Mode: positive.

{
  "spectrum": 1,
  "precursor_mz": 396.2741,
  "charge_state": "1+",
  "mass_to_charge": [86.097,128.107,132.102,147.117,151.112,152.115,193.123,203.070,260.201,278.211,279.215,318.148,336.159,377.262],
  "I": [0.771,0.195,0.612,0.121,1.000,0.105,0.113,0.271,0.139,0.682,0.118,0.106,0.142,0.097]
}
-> Ion C22H38NO5+, likely [M+H]+ of C22H37NO5; structure open. Likely class: Carboxylic acids and derivatives. Observed at 11.7 min.
Peak formulas, by exact mass: 278.211 = C17H28NO2+ (C5H10O3 lost); 260.201 = C17H26NO+ (C5H12O4 lost); 203.070 = C12H11O3+ (C10H27NO2 lost); 193.123 = C12H17O2+; 151.112 = C10H15O+; 147.117 = C11H15+; 132.102 = C6H14NO2+; 128.107 = C7H14NO+; 86.097 = C5H12N+

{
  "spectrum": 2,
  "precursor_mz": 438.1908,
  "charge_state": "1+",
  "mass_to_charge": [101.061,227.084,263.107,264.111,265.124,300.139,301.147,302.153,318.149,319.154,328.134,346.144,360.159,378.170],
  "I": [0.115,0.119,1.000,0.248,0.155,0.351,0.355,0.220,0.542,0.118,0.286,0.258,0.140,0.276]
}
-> Ion C25H28NO6+, likely [M+H]+ of C25H27NO6; structure open. Observed at 11.7 min.
Peak formulas, by exact mass: 378.170 = C23H24NO4+ (C2H4O2 lost); 360.159 = C20H24O6+•; 346.144 = C22H20NO3+ (C3H8O3 lost); 328.134 = C22H18NO2+ (C3H10O4 lost); 318.149 = C21H20NO2+ (C4H8O4 lost); 302.153 = C18H22O4+•; 301.147 = C21H19NO+•; 300.139 = C21H18NO+ (C4H10O5 lost); 265.124 = C18H17O2+ (C7H11NO4 lost); 263.107 = C18H15O2+ (C7H13NO4 lost); 101.061 = C5H9O2+

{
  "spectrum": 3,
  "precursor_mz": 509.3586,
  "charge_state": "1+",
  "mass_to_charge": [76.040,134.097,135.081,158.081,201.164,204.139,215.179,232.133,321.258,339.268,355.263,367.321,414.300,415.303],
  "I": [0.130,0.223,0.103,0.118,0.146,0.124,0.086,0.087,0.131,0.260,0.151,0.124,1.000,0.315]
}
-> Ion C28H49N2O6+, likely [M+NH4]+ of C28H45NO6; structure open. Likely class: Steroids and steroid derivatives. Observed at 11.9 min.
Candidates for C28H45NO6 [M+NH4]+, with the chance of each: CC(=O)OC1CCC2(C)C(C1)CC(O)C1C2CCC2(C)C(C(C)CCC(=O)NCC(=O)O)CCC12 (in silico): 0.10; CC(=O)OC1CC2CC(O)CCC2(C)C2CCC3(C)C(C(C)CCC(=O)NCC(=O)O)CCC3C12 (in silico): 0.03; something else: 0.87
Peak formulas, by exact mass: 414.300 = C26H40NO3+ (C2H9NO3 lost); 367.321 = C23H43O3+ (C5H6N2O3 lost); 232.133 = C14H18NO2+; 215.179 = C16H23+; 204.139 = C13H18NO+; 201.164 = C15H21+; 158.081 = C7H12NO3+; 135.081 = C9H11O+; 134.097 = C9H12N+; 76.040 = C2H6NO2+

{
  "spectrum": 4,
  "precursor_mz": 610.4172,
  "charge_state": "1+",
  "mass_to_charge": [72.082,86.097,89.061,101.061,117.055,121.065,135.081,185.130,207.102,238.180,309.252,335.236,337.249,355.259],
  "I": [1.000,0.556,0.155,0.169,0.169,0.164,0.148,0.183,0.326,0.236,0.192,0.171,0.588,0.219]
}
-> Ion C31H56N5O7+, likely [M+H]+ of C31H55N5O7; structure open. Observed at 11.8 min.
Peak formulas, by exact mass: 355.259 = C19H35N2O4+; 337.249 = C19H33N2O3+; 335.236 = C22H29N3+•; 309.252 = C13H33N4O4+; 238.180 = C14H24NO2+; 207.102 = C12H15O3+; 185.130 = C9H17N2O2+; 135.081 = C9H11O+; 121.065 = C8H9O+; 117.055 = C5H9O3+; 101.061 = C5H9O2+; 86.097 = C5H12N+; 72.082 = C4H10N+

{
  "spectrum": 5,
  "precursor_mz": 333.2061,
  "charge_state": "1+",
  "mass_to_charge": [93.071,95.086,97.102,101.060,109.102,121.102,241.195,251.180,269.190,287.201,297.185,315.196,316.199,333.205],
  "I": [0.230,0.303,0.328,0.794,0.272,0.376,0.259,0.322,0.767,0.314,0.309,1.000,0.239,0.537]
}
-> Ion formula C20H29O4+; adduct and structure open. Observed at 11.8 min.
Peak formulas, by exact mass: 333.205 = C20H29O4+ precursor; 315.196 = C20H27O3+ (H2O lost); 297.185 = C20H25O2+ (2 H2O lost); 287.201 = C19H27O2+ (CH2O2 lost); 269.190 = C19H25O+ (CH2O2 + H2O lost); 251.180 = C19H23+ (CH6O4 lost); 241.195 = C18H25+ (C2H4O4 lost); 121.102 = C9H13+; 109.102 = C8H13+; 101.060 = C5H9O2+; 97.102 = C7H13+; 95.086 = C7H11+; 93.071 = C7H9+

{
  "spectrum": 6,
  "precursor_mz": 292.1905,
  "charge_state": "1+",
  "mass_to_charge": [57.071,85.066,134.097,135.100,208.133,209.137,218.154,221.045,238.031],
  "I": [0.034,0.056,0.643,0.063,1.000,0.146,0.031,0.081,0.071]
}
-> Ion C17H26NO3+, likely [M+H]+ of C17H25NO3; structure open. Likely class: Carboxylic acids and derivatives. Observed at 11.7 min.
Peak formulas, by exact mass: 208.133 = C12H18NO2+ (C5H8O lost); 134.097 = C9H12N+ (C8H14O3 lost); 85.066 = C5H9O+

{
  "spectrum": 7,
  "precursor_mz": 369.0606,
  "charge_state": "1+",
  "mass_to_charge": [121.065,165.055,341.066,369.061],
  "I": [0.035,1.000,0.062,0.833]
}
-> Precursor ion composition C19H13O8+; no structure assigned. Observed at 11.6 min.
Peak formulas, by exact mass: 369.061 = C19H13O8+ precursor; 341.066 = C18H13O7+ (CO lost)

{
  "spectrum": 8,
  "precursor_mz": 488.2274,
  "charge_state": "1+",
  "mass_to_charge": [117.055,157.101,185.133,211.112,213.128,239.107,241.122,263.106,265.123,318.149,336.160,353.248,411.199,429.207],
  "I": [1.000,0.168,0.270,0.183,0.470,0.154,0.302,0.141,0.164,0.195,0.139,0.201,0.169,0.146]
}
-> Ion C26H34NO8+, likely [M+H]+ of C26H33NO8; structure open. Observed at 11.5 min.
Peak formulas, by exact mass: 353.248 = C24H33O2+ (C2HNO6 lost); 336.160 = C21H22NO3+ (C5H12O5 lost); 265.123 = C18H17O2+; 241.122 = C16H17O2+; 239.107 = C16H15O2+; 213.128 = C15H17O+; 211.112 = C15H15O+; 185.133 = C14H17+; 157.101 = C12H13+; 117.055 = C5H9O3+

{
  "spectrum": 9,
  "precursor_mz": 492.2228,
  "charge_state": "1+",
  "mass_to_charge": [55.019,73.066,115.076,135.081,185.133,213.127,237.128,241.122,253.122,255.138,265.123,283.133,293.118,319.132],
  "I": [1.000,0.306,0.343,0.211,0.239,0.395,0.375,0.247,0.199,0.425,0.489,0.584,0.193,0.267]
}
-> Ion formula C25H34NO9+; adduct and structure open. Another ion of the same compound would help confirm this. Observed at 11.7 min.
Peak formulas, by exact mass: 283.133 = C18H19O3+; 265.123 = C18H17O2+; 255.138 = C17H19O2+; 253.122 = C17H17O2+; 237.128 = C17H17O+; 213.127 = C15H17O+; 185.133 = C14H17+; 135.081 = C9H11O+; 115.076 = C6H11O2+; 73.066 = C4H9O+; 55.019 = C3H3O+

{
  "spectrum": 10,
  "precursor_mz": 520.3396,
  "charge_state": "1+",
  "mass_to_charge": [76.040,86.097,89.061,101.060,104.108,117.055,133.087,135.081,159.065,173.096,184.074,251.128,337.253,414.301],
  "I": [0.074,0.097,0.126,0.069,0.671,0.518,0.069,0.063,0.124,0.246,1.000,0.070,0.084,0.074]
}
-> Fragments are those of a lysophosphatidylcholine. Mass fits LPC 18:2, C26H50NO7P, as [M+H]+. Observed at 11.8 min.
Peak formulas, by exact mass: 251.128 = C14H19O4+; 184.074 = C5H15NO4P+; 173.096 = C12H13O+; 159.065 = C7H11O4+; 135.081 = C9H11O+; 117.055 = C5H9O3+; 104.108 = C5H14NO+; 101.060 = C5H9O2+; 86.097 = C5H12N+; 76.040 = C2H6NO2+

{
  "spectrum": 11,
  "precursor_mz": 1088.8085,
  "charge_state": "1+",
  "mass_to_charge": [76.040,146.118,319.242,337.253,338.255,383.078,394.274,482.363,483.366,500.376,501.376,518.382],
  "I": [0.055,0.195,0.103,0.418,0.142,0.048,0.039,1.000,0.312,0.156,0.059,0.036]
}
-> Ion C62H110N3O12+, likely [2M+NH4]+ of C31H53NO6; structure open. Likely class: Steroids and steroid derivatives. Another ion of the same compound would help confirm this. Observed at 11.9 min.
Peak formulas, by exact mass: 501.376 = C35H49O2+; 500.376 = C31H50NO4+; 482.363 = C31H48NO3+; 383.078 = C20H15O8+; 319.242 = C24H31+; 146.118 = C7H16NO2+; 76.040 = C2H6NO2+

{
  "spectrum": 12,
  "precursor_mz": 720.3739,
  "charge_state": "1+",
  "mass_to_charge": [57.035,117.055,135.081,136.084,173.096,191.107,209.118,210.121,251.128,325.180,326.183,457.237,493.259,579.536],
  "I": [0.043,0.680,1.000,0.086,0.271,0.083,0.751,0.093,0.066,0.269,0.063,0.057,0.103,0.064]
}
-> Ion C41H54NO10+, likely [M+NH4]+ of C41H50O10; structure open. Observed at 11.8 min.
Candidates for C41H50O10 [M+NH4]+, with the chance of each: CC(=O)OCC(O)COc1ccc(C(C)(C)c2ccc(OCC(O)COc3ccc(C(C)(C)c4ccc(OCC(O)CO)cc4)cc3)cc2)cc1 (in silico): 0.13; something else: 0.87
Peak formulas, by exact mass: 493.259 = C30H37O6+; 457.237 = C30H33O4+; 325.180 = C21H25O3+; 251.128 = C14H19O4+; 209.118 = C12H17O3+; 191.107 = C12H15O2+; 173.096 = C12H13O+; 135.081 = C9H11O+; 117.055 = C5H9O3+; 57.035 = C3H5O+

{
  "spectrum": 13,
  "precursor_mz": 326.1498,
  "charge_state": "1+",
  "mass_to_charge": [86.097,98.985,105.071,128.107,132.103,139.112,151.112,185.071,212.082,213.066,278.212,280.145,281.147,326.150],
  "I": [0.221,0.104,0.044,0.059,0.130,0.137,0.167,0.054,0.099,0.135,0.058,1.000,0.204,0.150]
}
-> Ion C18H20N3O3+, likely [M+H]+ of C18H19N3O3; structure open. Observed at 11.7 min.
Candidates for C18H19N3O3 [M+H]+, with the chance of each: CCC(C)C(NC(=O)c1cc2c(cn1)[nH]c1ccccc12)C(=O)O: 0.14; something else: 0.86
Peak formulas, by exact mass: 326.150 = C18H20N3O3+ precursor; 280.145 = C17H18N3O+ (CH2O2 lost); 213.066 = C12H9N2O2+ (C6H11NO lost); 212.082 = C12H10N3O+ (C6H10O2 lost); 185.071 = C11H9N2O+ (C7H11NO2 lost); 151.112 = C10H15O+ (C8H5N3O2 lost); 139.112 = C9H15O+ (C9H5N3O2 lost); 132.103 = C6H14NO2+ (C12H6N2O lost); 128.107 = C7H14NO+ (C11H6N2O2 lost); 105.071 = C8H9+; 86.097 = C5H12N+

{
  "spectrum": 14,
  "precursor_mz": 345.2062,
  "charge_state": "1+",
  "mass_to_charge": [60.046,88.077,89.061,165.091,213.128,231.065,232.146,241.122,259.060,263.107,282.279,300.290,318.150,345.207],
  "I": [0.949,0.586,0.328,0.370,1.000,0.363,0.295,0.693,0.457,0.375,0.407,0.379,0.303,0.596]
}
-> Ion C21H29O4+, likely [M+H]+ of C21H28O4; structure open. Observed at 11.6 min.
Peak formulas, by exact mass: 345.207 = C21H29O4+ precursor; 241.122 = C16H17O2+ (C5H12O2 lost); 232.146 = C15H20O2+•; 213.128 = C15H17O+ (C6H12O3 lost); 165.091 = C10H13O2+ (C11H16O2 lost)

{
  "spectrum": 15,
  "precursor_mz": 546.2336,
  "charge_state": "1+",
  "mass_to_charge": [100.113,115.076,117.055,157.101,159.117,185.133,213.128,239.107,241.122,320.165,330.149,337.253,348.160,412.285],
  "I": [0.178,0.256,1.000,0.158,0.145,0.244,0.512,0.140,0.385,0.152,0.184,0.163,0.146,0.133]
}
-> Ion C28H36NO10+, likely [M+H]+ of C28H35NO10; structure open. Observed at 11.8 min.
Peak formulas, by exact mass: 348.160 = C22H22NO3+ (C6H14O7 lost); 337.253 = C24H33O+; 330.149 = C19H22O5+•; 320.165 = C21H22NO2+; 241.122 = C16H17O2+; 239.107 = C16H15O2+; 213.128 = C15H17O+; 185.133 = C14H17+; 159.117 = C12H15+; 157.101 = C12H13+; 117.055 = C5H9O3+; 115.076 = C6H11O2+; 100.113 = C6H14N+

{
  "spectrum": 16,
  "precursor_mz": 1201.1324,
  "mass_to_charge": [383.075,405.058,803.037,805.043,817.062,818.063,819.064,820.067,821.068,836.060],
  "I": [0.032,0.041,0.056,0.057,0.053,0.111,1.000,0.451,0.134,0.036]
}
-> Unassigned. Observed at 11.7 min.

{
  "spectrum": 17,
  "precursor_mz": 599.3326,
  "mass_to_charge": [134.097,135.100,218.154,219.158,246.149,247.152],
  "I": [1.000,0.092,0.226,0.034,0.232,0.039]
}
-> No confident match or formula. Observed at 11.8 min.

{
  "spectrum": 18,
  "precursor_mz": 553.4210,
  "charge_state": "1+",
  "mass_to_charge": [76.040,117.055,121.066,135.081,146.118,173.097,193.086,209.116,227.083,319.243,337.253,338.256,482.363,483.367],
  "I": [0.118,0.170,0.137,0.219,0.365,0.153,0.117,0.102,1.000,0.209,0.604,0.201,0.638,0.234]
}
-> Ion C31H57N2O6+, likely [M+NH4]+ of C31H53NO6; structure open. Observed at 11.9 min.
Peak formulas, by exact mass: 482.363 = C31H48NO3+ (H9NO3 lost); 227.083 = C13H11N2O2+; 193.086 = C11H13O3+; 173.097 = C12H13O+; 146.118 = C7H16NO2+; 135.081 = C9H11O+; 121.066 = C8H9O+; 117.055 = C5H9O3+; 76.040 = C2H6NO2+

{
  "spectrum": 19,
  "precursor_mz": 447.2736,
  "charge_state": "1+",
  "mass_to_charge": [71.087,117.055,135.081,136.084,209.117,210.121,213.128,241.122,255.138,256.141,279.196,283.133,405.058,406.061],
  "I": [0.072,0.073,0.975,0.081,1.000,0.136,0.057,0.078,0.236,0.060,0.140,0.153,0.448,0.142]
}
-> Ion C26H39O6+, likely [M+H]+ of C26H38O6; structure open. Observed at 11.5 min.
Peak formulas, by exact mass: 279.196 = C17H27O3+ (C9H12O3 lost); 255.138 = C17H19O2+ (C9H20O4 lost); 241.122 = C16H17O2+; 213.128 = C15H17O+; 209.117 = C12H17O3+; 135.081 = C9H11O+; 117.055 = C5H9O3+; 71.087 = C5H11+

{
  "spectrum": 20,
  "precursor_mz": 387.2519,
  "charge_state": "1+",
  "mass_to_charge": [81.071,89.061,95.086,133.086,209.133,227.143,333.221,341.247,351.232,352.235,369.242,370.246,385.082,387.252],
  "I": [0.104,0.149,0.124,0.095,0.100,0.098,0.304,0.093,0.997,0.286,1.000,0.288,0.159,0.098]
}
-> Best ion formula, uncertain: C24H35O4+. Likely class: Steroids and steroid derivatives. Observed at 11.8 min.
Peak formulas, by exact mass: 387.252 = C24H35O4+ precursor; 369.242 = C24H33O3+ (H2O lost); 351.232 = C24H31O2+ (2 H2O lost); 341.247 = C23H33O2+ (CH2O2 lost); 333.221 = C24H29O+ (3 H2O lost); 227.143 = C16H19O+ (C8H16O3 lost); 209.133 = C16H17+ (C8H18O4 lost); 95.086 = C7H11+; 81.071 = C6H9+

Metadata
Source: Fusarium fujikuroi
Mass spectrometer: Q Exactive
Sample metadata: medium: low-nitrogen ICI medium (6 mM NH4NO3); treatment: conditioned medium of R. solanacearum ΔrmyA mutant (no ralsolamycin); material: culture extract
Study: Fusarium
Accession: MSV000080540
